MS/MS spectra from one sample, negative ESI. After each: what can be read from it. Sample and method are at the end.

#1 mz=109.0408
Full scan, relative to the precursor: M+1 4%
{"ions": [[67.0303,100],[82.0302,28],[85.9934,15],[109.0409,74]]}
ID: C5H5N2O-; most likely C5H6N2O as [M-H]-. No structure assigned. Estimated probability 0.99. tR 1157 s. Energy setting: 77.
Chance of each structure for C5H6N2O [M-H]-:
  1-Acetylimidazole, CC(=O)n1ccnc1 (0.30)
  N-(1-cyanoethenyl)acetamide, C=C(C#N)NC(C)=O (0.04)
  2-methanimidoyl-3-oxobutanenitrile, CC(=O)C(C#N)C=N (0.03)
  not listed (0.63)
Peak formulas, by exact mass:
  m/z 67.0303 C3H3N2- loss of C2H2O
  m/z 82.0302 C4H4NO- loss of HCN
  m/z 109.0409 C5H5N2O- precursor

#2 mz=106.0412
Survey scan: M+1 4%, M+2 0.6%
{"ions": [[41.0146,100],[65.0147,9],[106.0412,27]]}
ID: C5H4N3-; most likely C5H5N3 as [M-H]-. No structure assigned. Estimated probability 0.90. tR 1158 s. Energy setting: 77.
Chance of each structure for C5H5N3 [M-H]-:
  5-ethynyl-1H-imidazol-2-amine, C#Cc1cnc(N)[nH]1 (0.10)
  CC(CC#N)=NC#N (in silico) (0.04)
  not listed (0.86)
Peak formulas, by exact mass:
  m/z 65.0147 C3HN2- loss of C2H3N
  m/z 106.0412 C5H4N3- precursor

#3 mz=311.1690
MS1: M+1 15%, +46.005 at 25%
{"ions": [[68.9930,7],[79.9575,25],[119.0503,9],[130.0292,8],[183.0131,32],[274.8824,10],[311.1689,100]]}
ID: C17H27O3S-; most likely C17H28O3S as [M-H]-. No structure assigned. Likely class: Benzene and substituted derivatives. Estimated probability 0.96. tR 1159 s. Energy setting: 77.
Chance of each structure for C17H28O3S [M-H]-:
  4-undecan-3-ylbenzenesulfonic acid, CCCCCCCCC(CC)c1ccc(S(=O)(=O)O)cc1 (0.14)
  4-undecan-2-ylbenzenesulfonic acid, CCCCCCCCCC(C)c1ccc(S(=O)(=O)O)cc1 (0.08)
  not listed (0.78)
Peak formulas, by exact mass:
  m/z 119.0503 C8H7O- loss of C9H20O2S
  m/z 183.0131 C8H7O3S- loss of C9H20
  m/z 311.1689 C17H27O3S- precursor

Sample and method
Instrument: Thermo Orbitrap Exploris 240
Run type: pooled QC
This injection: material: Bacterial cells
Title: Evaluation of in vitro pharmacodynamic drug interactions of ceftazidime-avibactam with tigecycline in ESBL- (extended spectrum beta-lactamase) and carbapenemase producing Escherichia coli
